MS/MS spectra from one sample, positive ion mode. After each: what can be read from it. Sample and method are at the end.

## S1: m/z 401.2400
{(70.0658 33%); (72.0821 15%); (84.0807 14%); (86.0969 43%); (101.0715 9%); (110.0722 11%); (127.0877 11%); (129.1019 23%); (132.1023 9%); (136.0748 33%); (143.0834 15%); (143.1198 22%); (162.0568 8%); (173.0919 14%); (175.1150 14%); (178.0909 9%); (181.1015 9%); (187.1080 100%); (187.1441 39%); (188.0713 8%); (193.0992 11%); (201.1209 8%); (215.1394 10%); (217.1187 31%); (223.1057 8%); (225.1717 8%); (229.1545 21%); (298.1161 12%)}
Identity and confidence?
Ion C18H33N4O6+, likely [M+H]+ of C18H32N4O6; structure open. Estimated probability 0.90. RT = 102 s.
Annotated peaks: 70.0658 = C4H8N+; 84.0807 = C5H10N+; 86.0969 = C5H12N+; 101.0715 = C4H9N2O+; 110.0722 = C5H8N3+; 127.0877 = C6H11N2O+; 129.1019 = C6H13N2O+; 132.1023 = C6H14NO2+; 136.0748 = C6H8N4+•; 173.0919 = C7H13N2O3+; 181.1015 = C14H13+; 187.1080 = C8H15N2O3+; 187.1441 = C9H19N2O2+; 188.0713 = C11H10NO2+; 215.1394 = C10H19N2O3+; 217.1187 = C9H17N2O4+; 225.1717 = C11H21N4O+; 229.1545 = C11H21N2O3+; 298.1161 = C13H18N2O6+•

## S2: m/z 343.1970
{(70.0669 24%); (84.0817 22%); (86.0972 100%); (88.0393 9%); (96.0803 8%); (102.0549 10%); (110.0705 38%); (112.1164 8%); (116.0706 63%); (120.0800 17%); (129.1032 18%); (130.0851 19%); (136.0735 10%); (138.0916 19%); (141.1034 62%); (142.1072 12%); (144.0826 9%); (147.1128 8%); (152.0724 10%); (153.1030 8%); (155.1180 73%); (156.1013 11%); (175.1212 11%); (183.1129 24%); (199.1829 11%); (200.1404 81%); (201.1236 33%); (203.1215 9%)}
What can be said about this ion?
Ion C15H27N4O5+, likely [M+H]+ of C15H26N4O5; structure open. Class: Carboxylic acids and derivatives. Estimated probability 0.96. RT = 114 s.
Structure candidates for C15H26N4O5 [M+H]+, most likely first: Asn-Ile-Pro, CCC(C)C(NC(=O)C(N)CC(N)=O)C(=O)N1CCCC1C(=O)O, p=0.14; Asn-Leu-Pro, CC(C)CC(NC(=O)C(N)CC(N)=O)C(=O)N1CCCC1C(=O)O, p=0.04; something else, p=0.82
Annotated peaks: 84.0817 = C5H10N+; 86.0972 = C5H12N+; 88.0393 = C3H6NO2+; 96.0803 = C6H10N+; 102.0549 = C4H8NO2+; 110.0705 = C5H8N3+; 116.0706 = C5H10NO2+; 129.1032 = C6H13N2O+; 138.0916 = C8H12NO+; 141.1034 = C7H13N2O+; 147.1128 = C6H15N2O2+; 153.1030 = C8H13N2O+; 155.1180 = C8H15N2O+; 156.1013 = C8H14NO2+; 183.1129 = C9H15N2O2+; 200.1404 = C9H18N3O2+; 201.1236 = C9H17N2O3+

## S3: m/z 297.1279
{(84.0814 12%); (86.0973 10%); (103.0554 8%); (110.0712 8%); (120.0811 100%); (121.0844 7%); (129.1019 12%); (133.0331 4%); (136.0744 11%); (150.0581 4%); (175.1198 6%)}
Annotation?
Level 3: C14H20N2O3S | [M+H]+ | H-Phe-Met-OH or isomer | CSCCC(NC(=O)C(N)Cc1ccccc1)C(=O)O. (Carboxylic acids and derivatives). RT = 145 s.
Annotated peaks: 84.0814 = C5H10N+; 86.0973 = C5H12N+; 150.0581 = C5H12NO2S+

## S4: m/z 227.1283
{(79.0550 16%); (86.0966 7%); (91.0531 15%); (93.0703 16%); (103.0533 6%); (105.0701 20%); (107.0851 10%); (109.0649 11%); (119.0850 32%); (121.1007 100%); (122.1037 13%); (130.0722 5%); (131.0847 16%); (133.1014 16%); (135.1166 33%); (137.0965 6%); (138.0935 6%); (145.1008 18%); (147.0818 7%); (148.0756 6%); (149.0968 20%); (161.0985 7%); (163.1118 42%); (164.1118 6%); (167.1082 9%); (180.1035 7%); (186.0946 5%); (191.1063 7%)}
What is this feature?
Ion C12H19O4+, likely [M+H]+ of C12H18O4; structure open. Estimated probability 0.91. RT = 170 s.
Structure candidates for C12H18O4 [M+H]+, most likely first: 12-hydroxyjasmonic acid, O=C(O)CC1CCC(=O)C1CC=CCCO, p=0.16; 5-[4-(5-oxooxolan-2-yl)butyl]oxolan-2-one, O=C1CCC(CCCCC2CCC(=O)O2)O1, p=0.10; 3-(2-oxo-1-oxaspiro[4.5]decan-4-yl)propanoic acid, O=C(O)CCC1CC(=O)OC12CCCCC2, p=0.03; something else, p=0.71
Annotated peaks: 79.0550 = C6H7+; 93.0703 = C7H9+; 105.0701 = C8H9+; 107.0851 = C8H11+; 109.0649 = C7H9O+; 119.0850 = C9H11+; 121.1007 = C9H13+; 133.1014 = C10H13+ loss of C2H6O4; 135.1166 = C10H15+ loss of C2H4O4; 137.0965 = C9H13O+ loss of C3H6O3; 145.1008 = C11H13+ loss of CH6O4; 149.0968 = C10H13O+ loss of C2H6O3; 163.1118 = C11H15O+ loss of CH2O2 + H2O; 191.1063 = C12H15O2+ loss of 2 H2O

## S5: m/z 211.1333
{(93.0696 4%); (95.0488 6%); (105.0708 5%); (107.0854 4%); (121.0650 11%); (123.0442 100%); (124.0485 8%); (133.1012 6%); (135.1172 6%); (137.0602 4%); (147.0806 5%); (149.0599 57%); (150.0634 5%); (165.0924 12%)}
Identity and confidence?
Ion C12H19O3+, likely [M+H]+ of C12H18O3; structure open. Estimated probability 0.90. RT = 172 s.
Annotated peaks: 93.0696 = C7H9+; 95.0488 = C6H7O+; 105.0708 = C8H9+; 107.0854 = C8H11+; 121.0650 = C8H9O+ loss of C4H10O2; 123.0442 = C7H7O2+ loss of C5H12O; 133.1012 = C10H13+ loss of C2H6O3; 135.1172 = C10H15+ loss of C2H4O3; 137.0602 = C8H9O2+ loss of C4H10O; 147.0806 = C10H11O+ loss of C2H8O2; 149.0599 = C9H9O2+ loss of C3H10O

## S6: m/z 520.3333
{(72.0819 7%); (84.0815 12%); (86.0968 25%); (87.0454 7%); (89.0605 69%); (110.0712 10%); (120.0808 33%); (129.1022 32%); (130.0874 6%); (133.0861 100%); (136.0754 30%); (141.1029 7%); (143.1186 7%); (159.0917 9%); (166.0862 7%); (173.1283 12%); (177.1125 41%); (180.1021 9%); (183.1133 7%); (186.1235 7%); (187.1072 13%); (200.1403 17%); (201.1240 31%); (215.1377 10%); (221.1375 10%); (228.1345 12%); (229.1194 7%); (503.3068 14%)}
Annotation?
Ion formula C22H50NO12+; adduct and structure open. Class: Organooxygen compounds. Estimated probability 0.96. RT = 179 s.
Annotated peaks: 89.0605 = C4H9O2+; 133.0861 = C6H13O3+; 166.0862 = C9H12NO2+; 177.1125 = C8H17O4+; 180.1021 = C10H14NO2+; 503.3068 = C22H47O12+ loss of NH3

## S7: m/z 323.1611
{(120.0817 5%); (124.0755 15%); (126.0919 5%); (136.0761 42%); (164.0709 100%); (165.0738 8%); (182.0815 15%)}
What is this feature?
Ion formula C16H23N2O5+; adduct and structure open. Estimated probability 0.98. RT = 179 s.
Annotated peaks: 124.0755 = C7H10NO+; 126.0919 = C7H12NO+; 136.0761 = C8H10NO+; 164.0709 = C9H10NO2+; 182.0815 = C9H12NO3+

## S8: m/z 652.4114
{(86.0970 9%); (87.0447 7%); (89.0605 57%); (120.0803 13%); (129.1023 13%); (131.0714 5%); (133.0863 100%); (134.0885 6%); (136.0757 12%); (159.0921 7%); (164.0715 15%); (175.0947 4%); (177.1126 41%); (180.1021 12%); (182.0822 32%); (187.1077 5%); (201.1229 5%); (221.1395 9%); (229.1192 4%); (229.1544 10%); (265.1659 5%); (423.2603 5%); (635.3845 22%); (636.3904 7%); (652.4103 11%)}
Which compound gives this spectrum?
Ion formula C28H62NO15+; adduct and structure open. Class: Organooxygen compounds. Estimated probability 0.94. RT = 191 s.
Annotated peaks: 87.0447 = C4H7O2+; 89.0605 = C4H9O2+; 131.0714 = C6H11O3+; 133.0863 = C6H13O3+; 164.0715 = C9H10NO2+; 177.1126 = C8H17O4+; 180.1021 = C10H14NO2+; 182.0822 = C9H12NO3+; 221.1395 = C10H21O5+; 265.1659 = C12H25O6+; 635.3845 = C28H59O15+ loss of NH3; 652.4103 = C28H62NO15+ precursor

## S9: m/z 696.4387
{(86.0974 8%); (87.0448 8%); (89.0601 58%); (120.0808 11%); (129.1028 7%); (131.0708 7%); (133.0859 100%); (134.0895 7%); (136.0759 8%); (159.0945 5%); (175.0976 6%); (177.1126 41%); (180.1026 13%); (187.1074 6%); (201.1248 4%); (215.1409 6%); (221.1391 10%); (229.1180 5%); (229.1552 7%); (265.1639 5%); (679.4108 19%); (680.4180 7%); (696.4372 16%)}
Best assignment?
Ion formula C30H66NO16+; adduct and structure open. Class: Organooxygen compounds. Estimated probability 0.99. RT = 194 s.
Annotated peaks: 87.0448 = C4H7O2+; 89.0601 = C4H9O2+; 131.0708 = C6H11O3+; 133.0859 = C6H13O3+; 175.0976 = C8H15O4+; 177.1126 = C8H17O4+; 180.1026 = C10H14NO2+; 221.1391 = C10H21O5+; 265.1639 = C12H25O6+; 679.4108 = C30H63O16+ loss of NH3; 696.4372 = C30H66NO16+ precursor

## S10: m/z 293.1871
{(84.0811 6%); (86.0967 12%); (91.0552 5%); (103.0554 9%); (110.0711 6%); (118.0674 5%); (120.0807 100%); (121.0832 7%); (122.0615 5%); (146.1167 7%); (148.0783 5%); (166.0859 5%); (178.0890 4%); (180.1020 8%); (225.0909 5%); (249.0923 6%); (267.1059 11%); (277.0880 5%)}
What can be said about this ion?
Ion C16H25N2O3+, likely [M+H]+ of C16H24N2O3; structure open. Class: Carboxylic acids and derivatives. Estimated probability 0.94. RT = 202 s.
Structure candidates for C16H24N2O3 [M+H]+, most likely first: COC(=O)C(CC(C)C)NC(=O)C(N)Cc1ccccc1, p=0.11; COC(=O)C(Cc1ccccc1)NC(=O)C(N)CC(C)C, p=0.05; something else, p=0.84
Annotated peaks: 84.0811 = C5H10N+; 86.0967 = C5H12N+; 91.0552 = C7H7+; 166.0859 = C9H12NO2+; 180.1020 = C10H14NO2+

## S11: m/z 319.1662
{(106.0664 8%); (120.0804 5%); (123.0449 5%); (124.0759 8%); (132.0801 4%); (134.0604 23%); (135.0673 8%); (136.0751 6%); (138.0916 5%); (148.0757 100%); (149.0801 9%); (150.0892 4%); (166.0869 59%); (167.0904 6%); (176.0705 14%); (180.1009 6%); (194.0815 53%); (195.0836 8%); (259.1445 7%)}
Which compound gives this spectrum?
Ion C17H23N2O4+, likely [M+H]+ of C17H22N2O4; structure open. Estimated probability 0.86. RT = 207 s.
Annotated peaks: 123.0449 = C7H7O2+; 124.0759 = C7H10NO+; 132.0801 = C9H10N+; 134.0604 = C8H8NO+; 136.0751 = C8H10NO+; 138.0916 = C8H12NO+; 148.0757 = C9H10NO+; 166.0869 = C9H12NO2+; 176.0705 = C10H10NO2+; 194.0815 = C10H12NO3+; 259.1445 = C15H19N2O2+ loss of C2H4O2

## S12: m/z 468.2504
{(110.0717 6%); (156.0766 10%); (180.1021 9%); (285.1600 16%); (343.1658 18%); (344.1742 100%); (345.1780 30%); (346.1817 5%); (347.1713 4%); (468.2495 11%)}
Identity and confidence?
Ion formula C26H34N3O5+; adduct and structure open. May be an in-source fragment. Estimated probability 0.90. RT = 208 s.
Annotated peaks: 110.0717 = C5H8N3+; 156.0766 = C6H10N3O2+; 180.1021 = C10H14NO2+; 285.1600 = C17H21N2O2+; 343.1658 = C19H23N2O4+; 344.1742 = C19H24N2O4+•; 468.2495 = C26H34N3O5+ precursor

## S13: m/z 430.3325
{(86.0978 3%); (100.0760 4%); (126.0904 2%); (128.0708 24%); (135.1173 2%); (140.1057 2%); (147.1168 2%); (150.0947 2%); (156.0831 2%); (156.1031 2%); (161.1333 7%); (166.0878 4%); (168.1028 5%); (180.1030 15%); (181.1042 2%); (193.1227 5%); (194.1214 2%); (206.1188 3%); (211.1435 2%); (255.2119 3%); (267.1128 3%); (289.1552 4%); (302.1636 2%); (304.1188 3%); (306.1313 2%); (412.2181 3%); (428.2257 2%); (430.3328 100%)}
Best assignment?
Ion formula C27H44NO3+; adduct and structure open. Estimated probability 0.97. RT = 222 s.
Annotated peaks: 100.0760 = C5H10NO+; 128.0708 = C6H10NO2+; 135.1173 = C10H15+; 147.1168 = C11H15+; 156.1031 = C8H14NO2+; 161.1333 = C12H17+; 168.1028 = C9H14NO2+; 180.1030 = C10H14NO2+; 193.1227 = C12H17O2+; 206.1188 = C12H16NO2+; 255.2119 = C19H27+; 430.3328 = C27H44NO3+ precursor

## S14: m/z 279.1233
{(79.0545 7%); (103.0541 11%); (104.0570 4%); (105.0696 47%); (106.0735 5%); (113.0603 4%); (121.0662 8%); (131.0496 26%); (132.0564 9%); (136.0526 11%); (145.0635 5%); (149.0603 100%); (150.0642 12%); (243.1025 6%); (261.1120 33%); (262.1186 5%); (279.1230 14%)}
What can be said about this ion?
Ion C15H19O5+, likely [M+H]+ of C15H18O5; structure open. Estimated probability 0.85. RT = 223 s.
Structure candidates for C15H18O5 [M+H]+, most likely first: CC(CC(=O)CC(C)c1ccc(C(=O)O)cc1)C(=O)O (in silico), p=0.15; something else, p=0.85
Annotated peaks: 79.0545 = C6H7+; 103.0541 = C8H7+; 105.0696 = C8H9+; 113.0603 = C6H9O2+; 131.0496 = C9H7O+; 136.0526 = C8H8O2+•; 149.0603 = C9H9O2+; 243.1025 = C15H15O3+ loss of 2 H2O; 261.1120 = C15H17O4+ loss of H2O; 279.1230 = C15H19O5+ precursor

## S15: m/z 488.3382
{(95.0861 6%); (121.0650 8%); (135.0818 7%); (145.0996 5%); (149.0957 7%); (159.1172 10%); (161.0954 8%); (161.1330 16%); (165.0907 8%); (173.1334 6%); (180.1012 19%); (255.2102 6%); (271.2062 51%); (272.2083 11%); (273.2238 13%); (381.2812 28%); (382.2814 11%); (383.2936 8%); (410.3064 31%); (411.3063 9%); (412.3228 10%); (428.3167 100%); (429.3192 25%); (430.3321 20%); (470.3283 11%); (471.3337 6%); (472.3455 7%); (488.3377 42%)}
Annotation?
Ion C29H46NO5+, likely [M+H]+ of C29H45NO5; structure open. Class: Steroids and steroid derivatives. Estimated probability 0.93. RT = 254 s.
Annotated peaks: 95.0861 = C7H11+; 121.0650 = C8H9O+; 149.0957 = C10H13O+; 159.1172 = C12H15+; 161.0954 = C11H13O+; 161.1330 = C12H17+; 165.0907 = C10H13O2+; 173.1334 = C13H17+; 255.2102 = C19H27+; 271.2062 = C19H27O+; 383.2936 = C26H39O2+; 410.3064 = C27H40NO2+ loss of C2H6O3; 412.3228 = C27H42NO2+ loss of C2H4O3; 428.3167 = C27H42NO3+ loss of C2H4O2; 430.3321 = C27H44NO3+ loss of C2H2O2; 470.3283 = C29H44NO4+ loss of H2O; 488.3377 = C29H46NO5+ precursor

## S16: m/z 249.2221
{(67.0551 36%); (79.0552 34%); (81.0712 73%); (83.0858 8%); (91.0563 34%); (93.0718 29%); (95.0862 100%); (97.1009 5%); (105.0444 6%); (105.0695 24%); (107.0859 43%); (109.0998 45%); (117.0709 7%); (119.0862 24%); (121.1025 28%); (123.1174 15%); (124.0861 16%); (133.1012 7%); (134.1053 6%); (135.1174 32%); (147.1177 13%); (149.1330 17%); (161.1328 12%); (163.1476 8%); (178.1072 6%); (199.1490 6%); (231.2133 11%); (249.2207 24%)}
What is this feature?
Ion formula C17H29O+; adduct and structure open. Estimated probability 1.00. RT = 298 s.
Annotated peaks: 67.0551 = C5H7+; 79.0552 = C6H7+; 83.0858 = C6H11+; 95.0862 = C7H11+; 97.1009 = C7H13+; 105.0695 = C8H9+; 107.0859 = C8H11+; 117.0709 = C9H9+; 119.0862 = C9H11+; 123.1174 = C9H15+; 133.1012 = C10H13+; 135.1174 = C10H15+; 147.1177 = C11H15+; 149.1330 = C11H17+; 161.1328 = C12H17+ loss of C5H12O; 163.1476 = C12H19+ loss of C5H10O; 249.2207 = C17H29O+ precursor

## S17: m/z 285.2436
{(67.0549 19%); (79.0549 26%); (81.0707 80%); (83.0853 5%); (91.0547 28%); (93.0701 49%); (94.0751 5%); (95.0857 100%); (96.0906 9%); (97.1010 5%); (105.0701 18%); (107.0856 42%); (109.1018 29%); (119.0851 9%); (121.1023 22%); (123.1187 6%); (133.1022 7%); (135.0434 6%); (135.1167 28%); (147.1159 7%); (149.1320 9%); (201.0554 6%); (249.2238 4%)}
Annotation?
Ion formula C17H33O3+; adduct and structure open. Estimated probability 0.99. RT = 300 s.
Annotated peaks: 67.0549 = C5H7+; 79.0549 = C6H7+; 81.0707 = C6H9+; 83.0853 = C6H11+; 91.0547 = C7H7+; 93.0701 = C7H9+; 95.0857 = C7H11+; 97.1010 = C7H13+; 105.0701 = C8H9+; 107.0856 = C8H11+; 109.1018 = C8H13+; 119.0851 = C9H11+; 121.1023 = C9H13+; 133.1022 = C10H13+; 135.1167 = C10H15+; 149.1320 = C11H17+

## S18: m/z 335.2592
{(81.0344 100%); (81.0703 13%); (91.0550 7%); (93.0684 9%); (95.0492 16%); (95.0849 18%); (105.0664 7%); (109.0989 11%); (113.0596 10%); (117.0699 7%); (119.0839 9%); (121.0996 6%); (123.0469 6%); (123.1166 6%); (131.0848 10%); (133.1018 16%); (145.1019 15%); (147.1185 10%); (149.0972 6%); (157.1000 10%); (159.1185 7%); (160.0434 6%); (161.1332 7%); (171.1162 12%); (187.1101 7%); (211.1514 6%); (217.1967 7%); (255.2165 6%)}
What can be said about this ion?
Ion formula C21H35O3+; adduct and structure open. Estimated probability 0.99. RT = 324 s.
Annotated peaks: 81.0344 = C5H5O+; 81.0703 = C6H9+; 91.0550 = C7H7+; 95.0492 = C6H7O+; 95.0849 = C7H11+; 113.0596 = C6H9O2+; 117.0699 = C9H9+; 123.1166 = C9H15+; 131.0848 = C10H11+; 133.1018 = C10H13+; 145.1019 = C11H13+; 149.0972 = C10H13O+; 161.1332 = C12H17+; 171.1162 = C13H15+

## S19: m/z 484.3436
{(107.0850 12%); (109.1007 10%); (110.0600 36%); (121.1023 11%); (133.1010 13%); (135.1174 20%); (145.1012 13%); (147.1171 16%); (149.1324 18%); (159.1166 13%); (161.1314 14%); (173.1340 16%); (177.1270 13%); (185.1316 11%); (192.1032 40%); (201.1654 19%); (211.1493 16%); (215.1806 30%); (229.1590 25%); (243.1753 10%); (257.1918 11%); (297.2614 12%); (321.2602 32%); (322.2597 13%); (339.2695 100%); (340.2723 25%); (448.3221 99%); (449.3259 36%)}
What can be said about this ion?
Ion C30H46NO4+, likely [M+H]+ of C30H45NO4; structure open. Class: Steroids and steroid derivatives. Estimated probability 0.98. RT = 339 s.
Structure candidates for C30H45NO4 [M+H]+, most likely first: CC(CCC(=O)Nc1ccccc1O)C1CCC2C3CCC4CC(O)CCC4(C)C3CC(O)C12C (in silico), p=0.13; something else, p=0.87
Annotated peaks: 107.0850 = C8H11+; 109.1007 = C8H13+; 110.0600 = C6H8NO+; 121.1023 = C9H13+; 133.1010 = C10H13+; 135.1174 = C10H15+; 145.1012 = C11H13+; 147.1171 = C11H15+; 149.1324 = C11H17+; 159.1166 = C12H15+; 177.1270 = C12H17O+; 192.1032 = C11H14NO2+; 211.1493 = C16H19+; 215.1806 = C16H23+; 229.1590 = C16H21O+; 243.1753 = C17H23O+; 339.2695 = C24H35O+; 448.3221 = C30H42NO2+ loss of 2 H2O

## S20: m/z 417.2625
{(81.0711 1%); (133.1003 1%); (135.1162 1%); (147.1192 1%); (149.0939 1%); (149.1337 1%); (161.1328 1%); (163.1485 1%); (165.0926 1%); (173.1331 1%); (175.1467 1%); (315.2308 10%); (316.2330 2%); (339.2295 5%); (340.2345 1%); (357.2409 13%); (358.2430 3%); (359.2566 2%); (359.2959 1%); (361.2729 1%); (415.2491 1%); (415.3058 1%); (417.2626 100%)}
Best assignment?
Ion C23H38NaO5+, likely [M+Na]+ of C23H38O5; structure open. Estimated probability 0.95. RT = 351 s.
Annotated peaks: 135.1162 = C10H15+; 149.0939 = C8H14NaO+; 149.1337 = C11H17+; 161.1328 = C12H17+; 163.1485 = C12H19+; 173.1331 = C13H17+; 315.2308 = C19H32NaO2+; 339.2295 = C21H32NaO2+ loss of C2H6O3; 357.2409 = C21H34NaO3+ loss of C2H4O2; 359.2566 = C21H36NaO3+ loss of C2H2O2; 417.2626 = C23H38NaO5+ precursor

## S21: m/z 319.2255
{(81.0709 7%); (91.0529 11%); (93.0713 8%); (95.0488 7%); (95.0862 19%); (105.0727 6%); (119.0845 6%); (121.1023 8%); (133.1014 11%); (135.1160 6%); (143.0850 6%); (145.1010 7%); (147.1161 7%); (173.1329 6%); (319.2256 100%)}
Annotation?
Ion formula C18H32NaO3+; adduct and structure open. This ion alone may not settle the call. Estimated probability 0.98. RT = 355 s.
Annotated peaks: 81.0709 = C6H9+; 95.0488 = C6H7O+; 95.0862 = C7H11+; 121.1023 = C9H13+; 133.1014 = C10H13+; 143.0850 = C11H11+; 145.1010 = C11H13+; 173.1329 = C13H17+; 319.2256 = C18H32NaO3+ precursor

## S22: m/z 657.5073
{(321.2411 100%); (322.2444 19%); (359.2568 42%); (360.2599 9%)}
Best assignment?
Ion C39H70NaO6+, likely [M+Na]+ of C39H70O6; structure open. Estimated probability 0.95. RT = 370 s.
Annotated peaks: 321.2411 = C18H34NaO3+; 359.2568 = C21H36NaO3+

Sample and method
Species: Homo sapiens
Instrument: maXis
Sample metadata: material: homogenized human fecal material; method: positive polarity, maXis Q-TOF
Study: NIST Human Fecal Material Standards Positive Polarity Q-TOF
